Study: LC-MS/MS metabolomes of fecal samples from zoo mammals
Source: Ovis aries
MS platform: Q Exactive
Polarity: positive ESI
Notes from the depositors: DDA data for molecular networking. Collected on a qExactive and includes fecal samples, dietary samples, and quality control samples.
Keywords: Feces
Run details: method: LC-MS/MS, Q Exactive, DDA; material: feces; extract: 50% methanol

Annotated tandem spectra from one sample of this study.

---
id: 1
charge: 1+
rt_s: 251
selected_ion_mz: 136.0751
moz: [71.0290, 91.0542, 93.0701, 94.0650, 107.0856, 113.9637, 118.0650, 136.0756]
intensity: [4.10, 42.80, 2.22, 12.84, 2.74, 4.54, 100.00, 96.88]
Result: Ion formula C8H10NO+; adduct and structure open. Class: Organooxygen compounds. (p = 1.00).
Peaks:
91.0542 = C7H7+
94.0650 = C6H8N+
118.0650 = C8H8N+
136.0756 = C8H10NO+ (precursor)

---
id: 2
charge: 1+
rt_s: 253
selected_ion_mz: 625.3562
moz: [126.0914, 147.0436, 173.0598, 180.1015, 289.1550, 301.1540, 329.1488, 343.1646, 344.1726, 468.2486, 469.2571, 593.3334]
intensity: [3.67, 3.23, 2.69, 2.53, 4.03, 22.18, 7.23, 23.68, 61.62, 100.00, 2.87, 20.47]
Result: Ion C34H49N4O7+, likely [M+H]+ of C34H48N4O7; structure open. Class: Tetrapyrroles and derivatives. (p = 0.97).
Peaks:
289.1550 = C16H21N2O3+
301.1540 = C17H21N2O3+
329.1488 = C18H21N2O4+
343.1646 = C19H23N2O4+
344.1726 = C19H24N2O4+•
468.2486 = C26H34N3O5+
593.3334 = C33H45N4O6+

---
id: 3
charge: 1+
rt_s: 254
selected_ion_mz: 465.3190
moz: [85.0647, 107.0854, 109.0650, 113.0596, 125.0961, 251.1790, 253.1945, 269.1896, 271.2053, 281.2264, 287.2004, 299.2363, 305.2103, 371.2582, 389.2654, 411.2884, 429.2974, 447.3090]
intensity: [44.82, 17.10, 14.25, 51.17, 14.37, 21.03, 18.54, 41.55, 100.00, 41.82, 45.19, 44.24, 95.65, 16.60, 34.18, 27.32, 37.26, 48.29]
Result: Ion formula C27H45O6+; adduct and structure open. Class: Steroids and steroid derivatives. (p = 0.99).
Peaks:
85.0647 = C5H9O+
107.0854 = C8H11+
109.0650 = C7H9O+
113.0596 = C6H9O2+
125.0961 = C8H13O+
251.1790 = C19H23+
253.1945 = C19H25+
271.2053 = C19H27O+
287.2004 = C19H27O2+
299.2363 = C21H31O+
305.2103 = C19H29O3+
371.2582 = C24H35O3+
411.2884 = C27H39O3+
447.3090 = C27H43O5+

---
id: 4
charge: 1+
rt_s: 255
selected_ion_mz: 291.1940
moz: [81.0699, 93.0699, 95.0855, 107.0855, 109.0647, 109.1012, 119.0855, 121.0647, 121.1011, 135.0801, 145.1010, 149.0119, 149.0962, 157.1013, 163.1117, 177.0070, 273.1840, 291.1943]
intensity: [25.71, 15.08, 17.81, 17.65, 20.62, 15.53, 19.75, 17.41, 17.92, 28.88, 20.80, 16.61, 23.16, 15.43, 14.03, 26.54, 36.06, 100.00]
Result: Ion formula C18H27O3+; adduct and structure open. (p = 1.00).
Peaks:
81.0699 = C6H9+
93.0699 = C7H9+
95.0855 = C7H11+
107.0855 = C8H11+
109.0647 = C7H9O+
109.1012 = C8H13+
119.0855 = C9H11+
121.0647 = C8H9O+
121.1011 = C9H13+
135.0801 = C9H11O+
145.1010 = C11H13+
149.0962 = C10H13O+
157.1013 = C12H13+
163.1117 = C11H15O+
273.1840 = C18H25O2+
291.1943 = C18H27O3+ (precursor)

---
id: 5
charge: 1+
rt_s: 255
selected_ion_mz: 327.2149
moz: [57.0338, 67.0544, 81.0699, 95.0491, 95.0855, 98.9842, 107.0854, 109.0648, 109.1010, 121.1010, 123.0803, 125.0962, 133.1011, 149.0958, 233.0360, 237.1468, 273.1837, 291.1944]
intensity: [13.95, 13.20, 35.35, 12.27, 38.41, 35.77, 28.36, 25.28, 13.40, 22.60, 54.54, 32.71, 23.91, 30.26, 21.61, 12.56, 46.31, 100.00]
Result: Ion C18H31O5+, likely [M+H]+ of C18H30O5; structure open. (p = 0.82).
Peaks:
57.0338 = C3H5O+
67.0544 = C5H7+
81.0699 = C6H9+
95.0491 = C6H7O+
95.0855 = C7H11+
107.0854 = C8H11+
109.0648 = C7H9O+
109.1010 = C8H13+
121.1010 = C9H13+
123.0803 = C8H11O+
125.0962 = C8H13O+
133.1011 = C10H13+
149.0958 = C10H13O+
273.1837 = C18H25O2+
291.1944 = C18H27O3+

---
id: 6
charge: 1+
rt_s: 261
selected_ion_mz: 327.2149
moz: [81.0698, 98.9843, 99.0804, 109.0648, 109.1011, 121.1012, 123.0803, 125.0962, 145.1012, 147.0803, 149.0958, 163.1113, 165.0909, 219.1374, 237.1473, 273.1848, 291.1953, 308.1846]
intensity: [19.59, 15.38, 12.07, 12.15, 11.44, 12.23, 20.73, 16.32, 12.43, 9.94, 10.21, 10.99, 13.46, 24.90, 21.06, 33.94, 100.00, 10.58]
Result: Ion C18H31O5+, likely [M+H]+ of C18H30O5; structure open. (p = 0.82).
Peaks:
81.0698 = C6H9+
99.0804 = C6H11O+
109.0648 = C7H9O+
109.1011 = C8H13+
121.1012 = C9H13+
123.0803 = C8H11O+
125.0962 = C8H13O+
145.1012 = C11H13+
147.0803 = C10H11O+
149.0958 = C10H13O+
163.1113 = C11H15O+
165.0909 = C10H13O2+
237.1473 = C14H21O3+
273.1848 = C18H25O2+
291.1953 = C18H27O3+

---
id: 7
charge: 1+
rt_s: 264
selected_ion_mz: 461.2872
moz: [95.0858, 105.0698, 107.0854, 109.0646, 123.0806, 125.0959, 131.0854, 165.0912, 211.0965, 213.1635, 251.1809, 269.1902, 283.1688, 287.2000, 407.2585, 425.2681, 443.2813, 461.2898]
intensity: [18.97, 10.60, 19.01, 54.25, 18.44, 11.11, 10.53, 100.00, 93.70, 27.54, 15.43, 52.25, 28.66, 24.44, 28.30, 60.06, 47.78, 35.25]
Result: Ion formula C27H41O6+; adduct and structure open. (p = 0.99).
Peaks:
95.0858 = C7H11+
105.0698 = C8H9+
107.0854 = C8H11+
109.0646 = C7H9O+
123.0806 = C8H11O+
125.0959 = C8H13O+
131.0854 = C10H11+
165.0912 = C10H13O2+
211.0965 = C11H15O4+
213.1635 = C16H21+
269.1902 = C19H25O+
283.1688 = C19H23O2+
287.2000 = C19H27O2+
407.2585 = C27H35O3+
425.2681 = C27H37O4+
461.2898 = C27H41O6+ (precursor)

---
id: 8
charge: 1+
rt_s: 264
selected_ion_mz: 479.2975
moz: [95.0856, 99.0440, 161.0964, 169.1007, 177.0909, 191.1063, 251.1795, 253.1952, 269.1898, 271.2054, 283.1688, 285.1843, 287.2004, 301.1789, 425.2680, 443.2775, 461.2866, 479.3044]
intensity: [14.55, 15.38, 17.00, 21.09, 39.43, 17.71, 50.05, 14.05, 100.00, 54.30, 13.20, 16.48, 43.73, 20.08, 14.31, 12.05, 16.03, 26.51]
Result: Ion formula C27H43O7+; adduct and structure open. Class: Steroids and steroid derivatives. (p = 1.00).
Peaks:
95.0856 = C7H11+
99.0440 = C5H7O2+
161.0964 = C11H13O+
169.1007 = C13H13+
177.0909 = C11H13O2+
191.1063 = C12H15O2+
251.1795 = C19H23+
253.1952 = C19H25+
269.1898 = C19H25O+
271.2054 = C19H27O+
285.1843 = C19H25O2+
287.2004 = C19H27O2+
301.1789 = C19H25O3+
425.2680 = C27H37O4+
443.2775 = C27H39O5+
479.3044 = C27H43O7+ (precursor)
